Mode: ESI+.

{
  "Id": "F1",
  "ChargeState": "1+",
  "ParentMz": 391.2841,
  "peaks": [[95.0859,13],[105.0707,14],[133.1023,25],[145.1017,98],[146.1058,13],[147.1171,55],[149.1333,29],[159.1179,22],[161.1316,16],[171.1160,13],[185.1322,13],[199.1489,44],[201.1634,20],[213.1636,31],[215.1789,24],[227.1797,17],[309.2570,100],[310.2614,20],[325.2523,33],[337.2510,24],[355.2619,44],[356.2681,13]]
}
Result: 12-Ketolithocholic acid, C24H38O4, [M+H]+, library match (level 2). SMILES C(CC(C)C1CCC2C3CCC4CC(O)CCC4(C)C3CC(=O)C12C)C(=O)O. Observed at 5.7 min.
Assigned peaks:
- 95.0859 = C7H11+
- 105.0707 = C8H9+
- 133.1023 = C10H13+
- 145.1017 = C11H13+
- 147.1171 = C11H15+
- 149.1333 = C11H17+
- 159.1179 = C12H15+
- 185.1322 = C14H17+
- 199.1489 = C15H19+ loss of C9H20O4
- 201.1634 = C15H21+ loss of C9H18O4
- 213.1636 = C16H21+ loss of C8H18O4
- 227.1797 = C17H23+ loss of C7H16O4

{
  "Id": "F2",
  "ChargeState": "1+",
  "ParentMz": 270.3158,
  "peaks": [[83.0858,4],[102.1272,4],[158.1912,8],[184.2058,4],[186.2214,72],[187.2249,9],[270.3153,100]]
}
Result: Composition C18H40N+; not identified further. Class: Organonitrogen compounds. Observed at 5.9 min.
Assigned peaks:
- 83.0858 = C6H11+ loss of C12H29N
- 102.1272 = C6H16N+ loss of C12H24
- 158.1912 = C10H24N+ loss of C8H16
- 184.2058 = C12H26N+ loss of C6H14
- 186.2214 = C12H28N+ loss of C6H12
- 270.3153 = C18H40N+ (precursor)

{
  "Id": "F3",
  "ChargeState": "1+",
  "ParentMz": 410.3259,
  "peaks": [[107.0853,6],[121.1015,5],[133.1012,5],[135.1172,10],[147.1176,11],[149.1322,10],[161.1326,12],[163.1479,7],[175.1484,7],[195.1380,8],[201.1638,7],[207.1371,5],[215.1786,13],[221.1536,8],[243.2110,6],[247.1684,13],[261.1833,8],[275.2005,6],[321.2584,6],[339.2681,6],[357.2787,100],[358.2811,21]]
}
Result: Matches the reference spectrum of Deoxycholic acid. Formula C24H40O4, ion [M+NH4]+, structure CC(CCC(=O)O)C1CCC2C3CCC4CC(O)CCC4(C)C3CC(O)C12C. The spectrum does not separate it from ChenoDeoxyCholic acid (CC(CCC(=O)O)C1CCC2C3C(O)CC4CC(O)CCC4(C)C3CCC12C). Observed at 5.9 min.
Assigned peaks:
- 107.0853 = C8H11+
- 121.1015 = C9H13+
- 133.1012 = C10H13+
- 135.1172 = C10H15+
- 147.1176 = C11H15+
- 149.1322 = C11H17+
- 161.1326 = C12H17+
- 163.1479 = C12H19+
- 175.1484 = C13H19+
- 195.1380 = C12H19O2+
- 201.1638 = C15H21+
- 221.1536 = C14H21O2+ loss of C10H23NO2
- 321.2584 = C24H33+ loss of H11NO4
- 339.2681 = C24H35O+ loss of H9NO3
- 357.2787 = C24H37O2+ loss of 2 H2O + NH3

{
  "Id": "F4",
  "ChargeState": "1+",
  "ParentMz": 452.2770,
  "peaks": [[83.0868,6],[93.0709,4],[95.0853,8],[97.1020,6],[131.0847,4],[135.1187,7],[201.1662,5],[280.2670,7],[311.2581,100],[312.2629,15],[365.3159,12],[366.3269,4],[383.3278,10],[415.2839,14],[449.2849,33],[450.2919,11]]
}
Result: [M+H]+ of LPE 16:1, C21H42NO7P (rule-based lipid annotation). The chain is known only by its carbons and double bonds. Observed at 6.1 min.
Assigned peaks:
- 83.0868 = C6H11+
- 93.0709 = C7H9+
- 95.0853 = C7H11+
- 97.1020 = C7H13+
- 311.2581 = C19H35O3+ loss of C2H8NO4P

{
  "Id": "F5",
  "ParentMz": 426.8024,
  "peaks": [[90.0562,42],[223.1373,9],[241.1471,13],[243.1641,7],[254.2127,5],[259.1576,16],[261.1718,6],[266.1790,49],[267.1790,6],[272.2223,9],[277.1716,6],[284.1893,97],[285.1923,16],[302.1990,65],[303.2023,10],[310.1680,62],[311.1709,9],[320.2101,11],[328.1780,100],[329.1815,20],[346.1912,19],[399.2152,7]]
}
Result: No confident match or formula. Observed at 6.3 min.

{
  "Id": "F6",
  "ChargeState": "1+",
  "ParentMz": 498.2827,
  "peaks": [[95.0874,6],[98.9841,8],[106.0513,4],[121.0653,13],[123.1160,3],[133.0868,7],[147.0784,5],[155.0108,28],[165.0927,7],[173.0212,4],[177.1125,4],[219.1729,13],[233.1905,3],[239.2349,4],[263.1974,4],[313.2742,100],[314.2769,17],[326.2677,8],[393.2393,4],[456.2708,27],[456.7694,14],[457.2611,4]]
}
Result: Composition C22H45NO9P+; not identified further. Class: Glycerophospholipids. Observed at 6.4 min.
Assigned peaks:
- 98.9841 = H4O4P+
- 121.0653 = C8H9O+
- 133.0868 = C6H13O3+
- 155.0108 = C3H8O5P+
- 173.0212 = C3H10O6P+
- 313.2742 = C19H37O3+ loss of C3H8NO6P
- 393.2393 = C19H38O6P+ loss of C3H7NO3

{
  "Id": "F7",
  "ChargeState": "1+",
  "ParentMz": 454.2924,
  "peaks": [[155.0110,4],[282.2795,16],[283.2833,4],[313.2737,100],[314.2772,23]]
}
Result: [M+H]+ of LPE 16:0, C21H44NO7P (rule-based lipid annotation). Branching and the place of the chain on the backbone are not determined. Observed at 6.4 min.
Assigned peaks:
- 155.0110 = C3H8O5P+
- 282.2795 = C18H36NO+ loss of C3H9O6P
- 313.2737 = C19H37O3+ loss of C2H8NO4P

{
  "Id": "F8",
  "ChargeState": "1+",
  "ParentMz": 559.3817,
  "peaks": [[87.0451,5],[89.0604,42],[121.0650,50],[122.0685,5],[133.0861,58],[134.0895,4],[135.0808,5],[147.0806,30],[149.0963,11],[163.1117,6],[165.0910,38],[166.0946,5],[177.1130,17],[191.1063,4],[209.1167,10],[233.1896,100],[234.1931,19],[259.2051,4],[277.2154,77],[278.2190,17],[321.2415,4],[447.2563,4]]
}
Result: Likely formula C30H54O9 ([M+H]+, ion C30H55O9+). Observed at 6.6 min.
Candidates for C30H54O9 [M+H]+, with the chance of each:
- Anapoe-X-114, CC(C)(C)CC(C)(C)c1ccc(OCCOCCOCCOCCOCCOCCOCCOCCO)cc1 (38%)
- CCCCCCCCc1ccc(OCCOCCOCCOCCOCCOCCOCCOCCO)cc1 (15%)
- other (47%)
Assigned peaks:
- 87.0451 = C4H7O2+
- 89.0604 = C4H9O2+
- 121.0650 = C8H9O+
- 133.0861 = C6H13O3+
- 135.0808 = C9H11O+
- 147.0806 = C10H11O+
- 149.0963 = C10H13O+
- 163.1117 = C11H15O+
- 165.0910 = C10H13O2+
- 177.1130 = C8H17O4+
- 233.1896 = C16H25O+
- 259.2051 = C18H27O+

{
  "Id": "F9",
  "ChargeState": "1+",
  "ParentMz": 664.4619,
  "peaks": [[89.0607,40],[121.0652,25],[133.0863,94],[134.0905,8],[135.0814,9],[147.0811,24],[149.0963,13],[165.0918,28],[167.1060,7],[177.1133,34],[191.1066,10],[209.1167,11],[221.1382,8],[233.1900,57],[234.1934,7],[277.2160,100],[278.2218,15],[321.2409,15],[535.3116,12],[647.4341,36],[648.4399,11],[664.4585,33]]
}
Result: Likely formula C34H62O11 ([M+NH4]+, ion C34H66NO11+). Observed at 6.8 min.
Candidates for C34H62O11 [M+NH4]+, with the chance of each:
- Oxtoxynol-10, CC(C)(C)CC(C)(C)c1ccc(OCCOCCOCCOCCOCCOCCOCCOCCOCCOCCO)cc1 (47%)
- CCCCCCCCc1ccc(OCCOCCOCCOCCOCCOCCOCCOCCOCCOCCO)cc1 (9%)
- CCCCCC(C)(C)c1ccc(OCCOCCOCCOCCOCCOCCOCCOCCOCCOCCO)cc1 (3%)
- other (41%)
Assigned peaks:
- 89.0607 = C4H9O2+
- 121.0652 = C8H9O+
- 133.0863 = C6H13O3+
- 135.0814 = C9H11O+
- 147.0811 = C10H11O+
- 149.0963 = C10H13O+
- 165.0918 = C10H13O2+
- 177.1133 = C8H17O4+
- 191.1066 = C12H15O2+
- 221.1382 = C10H21O5+
- 233.1900 = C16H25O+
- 277.2160 = C18H29O2+
- 535.3116 = C26H47O11+ loss of C8H19N
- 664.4585 = C34H66NO11+ (precursor)

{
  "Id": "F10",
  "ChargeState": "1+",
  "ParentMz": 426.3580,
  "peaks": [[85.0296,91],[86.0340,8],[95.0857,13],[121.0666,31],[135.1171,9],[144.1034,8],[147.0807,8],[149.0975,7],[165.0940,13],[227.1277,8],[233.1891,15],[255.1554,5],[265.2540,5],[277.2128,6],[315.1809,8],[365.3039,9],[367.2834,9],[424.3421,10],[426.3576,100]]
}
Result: acylcarnitine; CAR 18:1; C25H47NO4; [M+H]+. Observed at 6.9 min.
Assigned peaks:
- 85.0296 = C4H5O2+
- 95.0857 = C7H11+
- 135.1171 = C10H15+
- 144.1034 = C7H14NO2+
- 147.0807 = C10H11O+
- 149.0975 = C10H13O+
- 227.1277 = C12H19O4+ loss of C13H29N
- 265.2540 = C18H33O+ loss of C7H15NO3
- 426.3576 = C25H48NO4+ (precursor)

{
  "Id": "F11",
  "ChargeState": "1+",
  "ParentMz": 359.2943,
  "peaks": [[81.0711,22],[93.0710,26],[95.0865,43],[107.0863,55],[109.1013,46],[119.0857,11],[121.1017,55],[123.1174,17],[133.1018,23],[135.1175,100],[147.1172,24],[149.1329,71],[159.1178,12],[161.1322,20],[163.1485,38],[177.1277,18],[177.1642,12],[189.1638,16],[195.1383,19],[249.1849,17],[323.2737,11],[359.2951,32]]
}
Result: Composition C24H39O2+; not identified further. Observed at 6.9 min.
Assigned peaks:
- 81.0711 = C6H9+
- 93.0710 = C7H9+
- 95.0865 = C7H11+
- 107.0863 = C8H11+
- 109.1013 = C8H13+
- 119.0857 = C9H11+
- 121.1017 = C9H13+
- 123.1174 = C9H15+
- 133.1018 = C10H13+
- 135.1175 = C10H15+
- 147.1172 = C11H15+
- 149.1329 = C11H17+
- 159.1178 = C12H15+
- 161.1322 = C12H17+ loss of C12H22O2
- 163.1485 = C12H19+ loss of C12H20O2
- 177.1277 = C12H17O+ loss of C12H22O
- 177.1642 = C13H21+ loss of C11H18O2
- 189.1638 = C14H21+ loss of C10H18O2
- 195.1383 = C12H19O2+ loss of C12H20
- 249.1849 = C16H25O2+ loss of C8H14
- 323.2737 = C24H35+ loss of 2 H2O
- 359.2951 = C24H39O2+ (precursor)

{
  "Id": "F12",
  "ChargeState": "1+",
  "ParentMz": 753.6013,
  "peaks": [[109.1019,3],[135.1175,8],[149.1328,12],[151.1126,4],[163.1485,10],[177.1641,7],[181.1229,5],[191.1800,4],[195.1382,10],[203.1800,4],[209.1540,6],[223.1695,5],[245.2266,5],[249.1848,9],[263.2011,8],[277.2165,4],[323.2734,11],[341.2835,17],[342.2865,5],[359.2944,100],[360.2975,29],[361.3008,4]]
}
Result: Composition C48H81O6+; not identified further. Class: Steroids and steroid derivatives. Observed at 6.9 min.
Assigned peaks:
- 135.1175 = C10H15+
- 149.1328 = C11H17+
- 163.1485 = C12H19+
- 177.1641 = C13H21+
- 181.1229 = C11H17O2+
- 191.1800 = C14H23+
- 195.1382 = C12H19O2+
- 209.1540 = C13H21O2+
- 223.1695 = C14H23O2+
- 245.2266 = C18H29+
- 249.1848 = C16H25O2+
- 263.2011 = C17H27O2+
- 277.2165 = C18H29O2+
- 323.2734 = C24H35+
- 341.2835 = C24H37O+
- 359.2944 = C24H39O2+

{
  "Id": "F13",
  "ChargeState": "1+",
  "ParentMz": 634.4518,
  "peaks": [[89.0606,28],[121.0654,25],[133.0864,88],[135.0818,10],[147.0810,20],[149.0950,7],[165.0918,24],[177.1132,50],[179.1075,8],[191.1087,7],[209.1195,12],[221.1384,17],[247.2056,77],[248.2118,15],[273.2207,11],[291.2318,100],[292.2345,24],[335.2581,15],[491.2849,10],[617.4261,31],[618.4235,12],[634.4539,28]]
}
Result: Tentative: Nonoxynol-9 (C33H60O10, [M+NH4]+), C(COCCOCCOCCOCCOCCOCCOCCOCCO)Oc1ccc(CCCCCCCCC)cc1, or a close isomer. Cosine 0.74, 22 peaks. Observed at 6.9 min.
Assigned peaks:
- 89.0606 = C4H9O2+
- 121.0654 = C8H9O+
- 133.0864 = C6H13O3+
- 135.0818 = C9H11O+
- 147.0810 = C10H11O+
- 165.0918 = C10H13O2+
- 177.1132 = C8H17O4+
- 209.1195 = C15H15N+•
- 221.1384 = C10H21O5+
- 247.2056 = C17H27O+
- 291.2318 = C19H31O2+
- 335.2581 = C21H35O3+
- 491.2849 = C24H43O10+ loss of C9H21N
- 617.4261 = C33H61O10+ loss of NH3
- 634.4539 = C33H64NO10+ (precursor)

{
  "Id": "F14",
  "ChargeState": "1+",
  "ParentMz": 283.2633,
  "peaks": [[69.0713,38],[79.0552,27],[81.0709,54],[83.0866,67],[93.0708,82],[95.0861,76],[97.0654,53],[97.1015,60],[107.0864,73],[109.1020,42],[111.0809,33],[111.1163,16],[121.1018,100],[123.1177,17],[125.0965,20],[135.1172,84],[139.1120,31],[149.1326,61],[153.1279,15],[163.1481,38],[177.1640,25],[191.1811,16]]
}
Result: Composition C18H35O2+; not identified further. Observed at 7.0 min.
Assigned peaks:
- 79.0552 = C6H7+
- 81.0709 = C6H9+
- 83.0866 = C6H11+
- 93.0708 = C7H9+ loss of C11H26O2
- 95.0861 = C7H11+ loss of C11H24O2
- 97.0654 = C6H9O+ loss of C12H26O
- 97.1015 = C7H13+ loss of C11H22O2
- 107.0864 = C8H11+ loss of C10H24O2
- 109.1020 = C8H13+ loss of C10H22O2
- 111.0809 = C7H11O+ loss of C11H24O
- 111.1163 = C8H15+ loss of C10H20O2
- 121.1018 = C9H13+ loss of C9H22O2
- 123.1177 = C9H15+ loss of C9H20O2
- 125.0965 = C8H13O+ loss of C10H22O
- 135.1172 = C10H15+ loss of C8H20O2
- 139.1120 = C9H15O+ loss of C9H20O
- 149.1326 = C11H17+ loss of C7H18O2
- 153.1279 = C10H17O+ loss of C8H18O

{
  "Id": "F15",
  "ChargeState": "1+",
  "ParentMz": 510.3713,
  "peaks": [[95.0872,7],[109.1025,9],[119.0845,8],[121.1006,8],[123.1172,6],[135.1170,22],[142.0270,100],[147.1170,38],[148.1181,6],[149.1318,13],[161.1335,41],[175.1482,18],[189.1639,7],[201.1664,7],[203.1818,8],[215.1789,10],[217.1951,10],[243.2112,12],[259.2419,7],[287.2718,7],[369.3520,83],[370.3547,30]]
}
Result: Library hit: C(C)(CCCC(C)C)C1CCC2C3CC=C4CC(OP(=O)(O)OCCN)CCC4(C)C3CCC12C; C29H52NO4P; [M+H]+. Observed at 7.9 min.
Assigned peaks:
- 109.1025 = C8H13+
- 121.1006 = C9H13+
- 123.1172 = C9H15+
- 135.1170 = C10H15+
- 142.0270 = C2H9NO4P+
- 147.1170 = C11H15+
- 161.1335 = C12H17+
- 175.1482 = C13H19+
- 189.1639 = C14H21+
- 217.1951 = C16H25+
- 243.2112 = C18H27+
- 259.2419 = C19H31+
- 369.3520 = C27H45+ (*C1CCC2(C)C(=CCC3C2CCC2(C)C(C(C)CCCC(C)C)CCC32)C1)

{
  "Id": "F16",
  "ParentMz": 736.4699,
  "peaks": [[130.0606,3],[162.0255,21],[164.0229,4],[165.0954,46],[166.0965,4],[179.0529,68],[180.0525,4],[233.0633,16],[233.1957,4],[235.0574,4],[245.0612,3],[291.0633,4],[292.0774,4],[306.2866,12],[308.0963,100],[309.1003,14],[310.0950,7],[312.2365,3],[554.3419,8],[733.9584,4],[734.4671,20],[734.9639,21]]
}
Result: No confident match or formula. Observed at 8.1 min.

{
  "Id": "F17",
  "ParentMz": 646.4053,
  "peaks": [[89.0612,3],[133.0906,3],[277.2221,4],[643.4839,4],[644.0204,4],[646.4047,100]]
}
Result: Not annotated. Observed at 8.1 min.

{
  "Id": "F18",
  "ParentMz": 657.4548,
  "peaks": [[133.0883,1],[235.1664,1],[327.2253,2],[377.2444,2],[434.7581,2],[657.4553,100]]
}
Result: No confident match or formula. Observed at 8.3 min.

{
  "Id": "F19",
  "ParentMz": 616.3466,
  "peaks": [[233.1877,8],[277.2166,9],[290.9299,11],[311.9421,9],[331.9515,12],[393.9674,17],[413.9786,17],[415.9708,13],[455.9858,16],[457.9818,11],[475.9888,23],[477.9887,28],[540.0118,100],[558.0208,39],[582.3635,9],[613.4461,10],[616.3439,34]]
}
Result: Unassigned. Observed at 8.7 min.

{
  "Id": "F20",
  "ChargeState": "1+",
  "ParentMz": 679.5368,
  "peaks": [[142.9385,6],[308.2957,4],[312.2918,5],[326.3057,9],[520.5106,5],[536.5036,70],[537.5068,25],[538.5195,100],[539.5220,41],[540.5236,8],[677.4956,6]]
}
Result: [M+H]+ of PE-Cer 34:0;O3, C36H75N2O7P. Observed at 9.3 min.
Assigned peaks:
- 308.2957 = C20H38NO+
- 312.2918 = C19H38NO2+
- 326.3057 = C20H40NO2+
- 520.5106 = C34H66NO2+ loss of C2H10NO5P
- 536.5036 = C34H66NO3+ loss of C2H10NO4P
- 538.5195 = C34H68NO3+ loss of C2H8NO4P

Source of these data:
Organism or sample type: Homo sapiens
MS platform: maXis
Preparation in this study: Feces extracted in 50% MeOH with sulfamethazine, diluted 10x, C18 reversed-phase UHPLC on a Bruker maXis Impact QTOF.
Material: feces
Clinical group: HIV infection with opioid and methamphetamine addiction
Extract: 50% methanol
Method: C18 RP-UHPLC, Bruker maXis Impact
Treatment: with buffer
Data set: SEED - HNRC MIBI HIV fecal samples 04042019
